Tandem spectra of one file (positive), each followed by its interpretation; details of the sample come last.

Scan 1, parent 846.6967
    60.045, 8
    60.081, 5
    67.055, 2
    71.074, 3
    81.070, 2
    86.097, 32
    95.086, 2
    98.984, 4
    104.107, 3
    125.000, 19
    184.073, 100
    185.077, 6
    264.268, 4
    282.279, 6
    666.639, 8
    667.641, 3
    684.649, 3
Fragments are those of a phosphatidylcholine. Mass fits PC 40:0, C48H96NO8P, as [M+H]+. Eluted at 4.4 min.
Peak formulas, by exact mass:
60.045 C2H6NO+
60.081 C3H10N+
86.097 C5H12N+
125.000 C2H6O4P+
184.073 C5H15NO4P+
282.279 C18H36NO+
666.639 C42H84NO4+

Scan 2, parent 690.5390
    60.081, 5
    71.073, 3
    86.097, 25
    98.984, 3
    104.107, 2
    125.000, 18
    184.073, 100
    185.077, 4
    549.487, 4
[M+H]+ of PC O-30:1, C38H76NO7P. Confidence 0.99. Eluted at 3.9 min.
Peak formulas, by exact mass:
60.081 C3H10N+
86.097 C5H12N+
125.000 C2H6O4P+
184.073 C5H15NO4P+

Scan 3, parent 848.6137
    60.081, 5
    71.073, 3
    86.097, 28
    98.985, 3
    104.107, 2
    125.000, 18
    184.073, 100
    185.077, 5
Composition C49H87NO8P+; not identified further. Class: Glycerophospholipids. Confidence 0.99. Eluted at 3.9 min.
Peak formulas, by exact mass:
60.081 C3H10N+
86.097 C5H12N+
125.000 C2H6O4P+
184.073 C5H15NO4P+

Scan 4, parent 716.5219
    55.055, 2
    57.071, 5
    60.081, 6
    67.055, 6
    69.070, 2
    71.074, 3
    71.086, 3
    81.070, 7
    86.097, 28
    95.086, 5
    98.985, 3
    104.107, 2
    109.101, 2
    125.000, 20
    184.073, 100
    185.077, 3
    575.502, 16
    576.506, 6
Composition C39H75NO8P+; not identified further. Class: Glycerophospholipids. Confidence 0.99. Eluted at 3.8 min.
Peak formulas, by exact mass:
57.071 C4H9+
60.081 C3H10N+
67.055 C5H7+
81.070 C6H9+
86.097 C5H12N+
95.086 C7H11+
125.000 C2H6O4P+
184.073 C5H15NO4P+
575.502 C37H67O4+

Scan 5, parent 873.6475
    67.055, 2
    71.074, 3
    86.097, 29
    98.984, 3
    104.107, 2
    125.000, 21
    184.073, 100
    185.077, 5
Unassigned. Eluted at 4.5 min.

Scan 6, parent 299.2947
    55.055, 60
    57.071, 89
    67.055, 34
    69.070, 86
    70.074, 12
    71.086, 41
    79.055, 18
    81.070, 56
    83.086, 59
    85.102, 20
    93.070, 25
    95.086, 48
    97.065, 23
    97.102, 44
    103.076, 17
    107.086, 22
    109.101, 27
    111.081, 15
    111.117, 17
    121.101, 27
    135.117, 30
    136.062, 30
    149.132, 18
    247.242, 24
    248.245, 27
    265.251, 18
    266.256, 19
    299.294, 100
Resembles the [M+H-H2O]+ spectrum of 3-hydroxystearic acid (CCCCCCCCCCCCCCCC(O)CC(=O)O, m/z 283.2632); the precursor differs by +CH4. Ion formula C19H39O2+. The scaffold is a hypothesis. Eluted at 6.7 min.
Peak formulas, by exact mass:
55.055 C4H7+
57.071 C4H9+
67.055 C5H7+
69.070 C5H9+
71.086 C5H11+
79.055 C6H7+
81.070 C6H9+
83.086 C6H11+
85.102 C6H13+
93.070 C7H9+
95.086 C7H11+
97.065 C6H9O+
97.102 C7H13+
107.086 C8H11+
109.101 C8H13+
111.081 C7H11O+
111.117 C8H15+
121.101 C9H13+
135.117 C10H15+
149.132 C11H17+
247.242 C18H31+
299.294 C19H39O2+ (precursor)

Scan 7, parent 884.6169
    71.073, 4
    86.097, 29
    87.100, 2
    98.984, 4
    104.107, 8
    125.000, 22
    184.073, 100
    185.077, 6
PC 44:9, C52H86NO8P, [M+H]+; phosphatidylcholine by its class-specific fragments. Eluted at 3.9 min.
Peak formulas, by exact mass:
86.097 C5H12N+
104.107 C5H14NO+
125.000 C2H6O4P+
184.073 C5H15NO4P+

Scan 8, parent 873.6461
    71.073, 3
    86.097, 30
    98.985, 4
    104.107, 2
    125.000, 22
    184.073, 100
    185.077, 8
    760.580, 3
Unknown. Eluted at 4.2 min.

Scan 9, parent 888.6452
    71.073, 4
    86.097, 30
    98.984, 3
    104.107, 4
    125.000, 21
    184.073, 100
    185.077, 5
phosphatidylcholine; PC 44:7; C52H90NO8P; [M+H]+. Eluted at 4.4 min.
Peak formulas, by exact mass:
86.097 C5H12N+
104.107 C5H14NO+
125.000 C2H6O4P+
184.073 C5H15NO4P+

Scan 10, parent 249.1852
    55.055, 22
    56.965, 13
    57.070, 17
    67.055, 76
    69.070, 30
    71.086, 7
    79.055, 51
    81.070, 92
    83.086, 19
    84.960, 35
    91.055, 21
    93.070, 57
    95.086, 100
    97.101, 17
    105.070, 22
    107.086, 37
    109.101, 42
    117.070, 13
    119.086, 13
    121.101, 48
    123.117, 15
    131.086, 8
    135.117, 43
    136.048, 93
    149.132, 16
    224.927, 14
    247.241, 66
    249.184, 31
Composition C16H25O2+; not identified further. Confidence 1.00. Eluted at 7.2 min.
Peak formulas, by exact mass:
55.055 C4H7+
57.070 C4H9+
67.055 C5H7+
69.070 C5H9+
71.086 C5H11+
79.055 C6H7+
81.070 C6H9+
83.086 C6H11+
91.055 C7H7+
93.070 C7H9+
95.086 C7H11+
97.101 C7H13+
105.070 C8H9+
107.086 C8H11+
109.101 C8H13+
117.070 C9H9+
119.086 C9H11+
121.101 C9H13+
123.117 C9H15+
131.086 C10H11+
135.117 C10H15+
149.132 C11H17+
249.184 C16H25O2+ (precursor)

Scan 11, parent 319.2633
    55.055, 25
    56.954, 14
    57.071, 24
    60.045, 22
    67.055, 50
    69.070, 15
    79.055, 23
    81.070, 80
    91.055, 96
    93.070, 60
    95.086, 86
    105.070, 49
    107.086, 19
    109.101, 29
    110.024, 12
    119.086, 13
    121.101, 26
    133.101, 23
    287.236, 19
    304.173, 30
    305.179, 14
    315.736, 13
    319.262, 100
Composition C21H35O2+; not identified further. Confidence 1.00. Eluted at 5.0 min.
Peak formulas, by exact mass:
55.055 C4H7+
57.071 C4H9+
67.055 C5H7+
69.070 C5H9+
79.055 C6H7+
81.070 C6H9+
91.055 C7H7+
93.070 C7H9+
95.086 C7H11+
105.070 C8H9+
107.086 C8H11+
109.101 C8H13+
119.086 C9H11+
121.101 C9H13+
133.101 C10H13+
319.262 C21H35O2+ (precursor)

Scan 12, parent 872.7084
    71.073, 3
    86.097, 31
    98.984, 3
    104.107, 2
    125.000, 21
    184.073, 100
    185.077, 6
[M+H]+ of PC 42:1, C50H98NO8P (rule-based lipid annotation). Eluted at 4.5 min.
Peak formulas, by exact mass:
86.097 C5H12N+
125.000 C2H6O4P+
184.073 C5H15NO4P+

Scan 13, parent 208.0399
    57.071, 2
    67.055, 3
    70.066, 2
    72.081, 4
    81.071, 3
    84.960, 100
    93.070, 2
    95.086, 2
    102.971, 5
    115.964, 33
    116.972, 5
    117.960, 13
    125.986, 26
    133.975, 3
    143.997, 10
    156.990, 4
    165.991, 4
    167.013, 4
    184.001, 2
No annotation. Eluted at 5.9 min.

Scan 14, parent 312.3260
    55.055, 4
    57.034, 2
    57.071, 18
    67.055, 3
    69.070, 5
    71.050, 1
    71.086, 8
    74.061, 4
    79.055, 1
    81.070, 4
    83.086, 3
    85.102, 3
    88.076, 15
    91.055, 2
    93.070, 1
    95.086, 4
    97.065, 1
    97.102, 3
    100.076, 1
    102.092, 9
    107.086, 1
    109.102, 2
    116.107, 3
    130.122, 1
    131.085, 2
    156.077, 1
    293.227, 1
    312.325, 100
Composition C20H42NO+; not identified further. Possibly formed in the source. Confidence 1.00. Eluted at 3.5 min.
Peak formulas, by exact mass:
55.055 C4H7+
57.034 C3H5O+
57.071 C4H9+
67.055 C5H7+
69.070 C5H9+
71.050 C4H7O+
71.086 C5H11+
74.061 C3H8NO+
79.055 C6H7+
81.070 C6H9+
83.086 C6H11+
85.102 C6H13+
88.076 C4H10NO+
93.070 C7H9+
95.086 C7H11+
97.065 C6H9O+
97.102 C7H13+
100.076 C5H10NO+
102.092 C5H12NO+
107.086 C8H11+
109.102 C8H13+
116.107 C6H14NO+
130.122 C7H16NO+
312.325 C20H42NO+ (precursor)

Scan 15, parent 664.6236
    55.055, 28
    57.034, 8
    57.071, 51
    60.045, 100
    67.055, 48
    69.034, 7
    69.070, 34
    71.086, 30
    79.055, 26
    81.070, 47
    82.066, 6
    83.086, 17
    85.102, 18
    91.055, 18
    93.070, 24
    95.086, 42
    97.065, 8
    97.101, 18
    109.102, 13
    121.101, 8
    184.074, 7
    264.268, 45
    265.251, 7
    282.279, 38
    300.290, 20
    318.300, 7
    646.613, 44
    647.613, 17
Composition C42H82NO4+; not identified further. Confidence 1.00. Eluted at 4.5 min.
Peak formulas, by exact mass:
55.055 C4H7+
57.034 C3H5O+
57.071 C4H9+
60.045 C2H6NO+
67.055 C5H7+
69.034 C4H5O+
69.070 C5H9+
71.086 C5H11+
79.055 C6H7+
81.070 C6H9+
82.066 C5H8N+
83.086 C6H11+
85.102 C6H13+
91.055 C7H7+
93.070 C7H9+
95.086 C7H11+
97.065 C6H9O+
97.101 C7H13+
109.102 C8H13+
121.101 C9H13+
264.268 C18H34N+
282.279 C18H36NO+
300.290 C18H38NO2+
318.300 C18H40NO3+
646.613 C42H80NO3+

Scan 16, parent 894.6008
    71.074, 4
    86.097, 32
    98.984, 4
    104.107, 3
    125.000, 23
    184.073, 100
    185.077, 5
Formula only (level 4): ion C53H85NO8P+; adduct uncertain. Eluted at 3.6 min.
Peak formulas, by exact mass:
86.097 C5H12N+
125.000 C2H6O4P+
184.073 C5H15NO4P+

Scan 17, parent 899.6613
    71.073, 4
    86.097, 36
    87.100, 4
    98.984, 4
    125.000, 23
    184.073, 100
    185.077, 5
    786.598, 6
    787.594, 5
Not annotated. Eluted at 4.2 min.

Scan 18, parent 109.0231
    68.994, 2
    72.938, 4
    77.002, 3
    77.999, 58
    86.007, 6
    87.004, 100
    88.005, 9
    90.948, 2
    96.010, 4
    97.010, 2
No confident match or formula. Eluted at 6.0 min.

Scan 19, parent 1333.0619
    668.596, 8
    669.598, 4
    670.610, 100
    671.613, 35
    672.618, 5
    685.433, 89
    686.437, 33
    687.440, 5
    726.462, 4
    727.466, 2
Unknown. Eluted at 5.1 min.

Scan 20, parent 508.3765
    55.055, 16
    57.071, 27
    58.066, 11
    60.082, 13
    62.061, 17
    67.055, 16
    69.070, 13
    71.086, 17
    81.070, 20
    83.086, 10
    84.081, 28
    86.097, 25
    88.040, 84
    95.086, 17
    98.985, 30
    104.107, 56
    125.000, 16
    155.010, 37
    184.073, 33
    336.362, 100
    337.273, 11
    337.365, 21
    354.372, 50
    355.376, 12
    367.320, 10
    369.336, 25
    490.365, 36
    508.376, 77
Likely formula C26H54NO6P ([M+H]+, ion C26H55NO6P+). Class: Glycerophospholipids. Confidence 0.72. Eluted at 3.3 min.
Peak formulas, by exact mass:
55.055 C4H7+
57.071 C4H9+
58.066 C3H8N+
60.082 C3H10N+
62.061 C2H8NO+
67.055 C5H7+
69.070 C5H9+
71.086 C5H11+
81.070 C6H9+
83.086 C6H11+
84.081 C5H10N+
86.097 C5H12N+
88.040 C3H6NO2+
95.086 C7H11+
98.985 H4O4P+
104.107 C5H14NO+
125.000 C2H6O4P+
155.010 C3H8O5P+
184.073 C5H15NO4P+
336.362 C23H46N+
367.320 C23H43O3+
369.336 C23H45O3+
490.365 C26H53NO5P+
508.376 C26H55NO6P+ (precursor)

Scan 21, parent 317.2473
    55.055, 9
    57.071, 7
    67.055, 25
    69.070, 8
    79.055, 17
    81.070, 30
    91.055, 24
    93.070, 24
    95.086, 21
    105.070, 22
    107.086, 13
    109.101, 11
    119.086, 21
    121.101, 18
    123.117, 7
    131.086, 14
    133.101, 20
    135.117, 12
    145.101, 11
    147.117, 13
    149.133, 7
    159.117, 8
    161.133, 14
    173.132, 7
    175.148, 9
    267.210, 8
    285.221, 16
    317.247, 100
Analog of 6-pentadeca-1,3,6,9-tetraenyloxan-2-one (CCCCCC=CCC=CCC=CC=CC1CCCC(=O)O1); mass difference +14.0157, +CH2. So [M+H]+ of C21H32O2. Suggests one more CH2 (methylated form or homolog). Eluted at 3.4 min.
Peak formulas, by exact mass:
55.055 C4H7+
57.071 C4H9+
67.055 C5H7+
69.070 C5H9+
79.055 C6H7+
81.070 C6H9+
91.055 C7H7+
93.070 C7H9+
95.086 C7H11+
105.070 C8H9+
107.086 C8H11+
109.101 C8H13+
119.086 C9H11+
121.101 C9H13+
123.117 C9H15+
131.086 C10H11+
133.101 C10H13+
135.117 C10H15+
145.101 C11H13+
147.117 C11H15+
149.133 C11H17+
159.117 C12H15+
161.133 C12H17+
173.132 C13H17+
175.148 C13H19+
267.210 C20H27+
285.221 C20H29O+
317.247 C21H33O2+ (precursor)

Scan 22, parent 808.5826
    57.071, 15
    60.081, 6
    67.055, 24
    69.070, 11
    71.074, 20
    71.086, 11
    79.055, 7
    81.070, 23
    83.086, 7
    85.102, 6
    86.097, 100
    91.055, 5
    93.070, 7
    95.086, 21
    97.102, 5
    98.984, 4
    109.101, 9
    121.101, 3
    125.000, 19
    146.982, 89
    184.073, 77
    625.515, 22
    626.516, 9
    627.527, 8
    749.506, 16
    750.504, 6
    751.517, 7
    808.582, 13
Best ion formula, uncertain: C44H84NNaO8P+. Confidence 0.52. Eluted at 5.5 min.
Peak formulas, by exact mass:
57.071 C4H9+
60.081 C3H10N+
67.055 C5H7+
69.070 C5H9+
71.086 C5H11+
79.055 C6H7+
81.070 C6H9+
83.086 C6H11+
85.102 C6H13+
86.097 C5H12N+
91.055 C7H7+
93.070 C7H9+
95.086 C7H11+
97.102 C7H13+
109.101 C8H13+
146.982 C2H5NaO4P+
750.504 C40H74NNaO8P+
808.582 C44H84NNaO8P+ (precursor)

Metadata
Organism or sample type: Mus musculus
MS platform: Q Exactive Plus
Preparation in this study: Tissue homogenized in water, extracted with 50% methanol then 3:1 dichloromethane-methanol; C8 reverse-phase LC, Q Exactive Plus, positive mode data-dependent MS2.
Time: 10 days of treatment
Material: large intestine tissue
Treatment: vehicle
Intestine segment position: A
Health: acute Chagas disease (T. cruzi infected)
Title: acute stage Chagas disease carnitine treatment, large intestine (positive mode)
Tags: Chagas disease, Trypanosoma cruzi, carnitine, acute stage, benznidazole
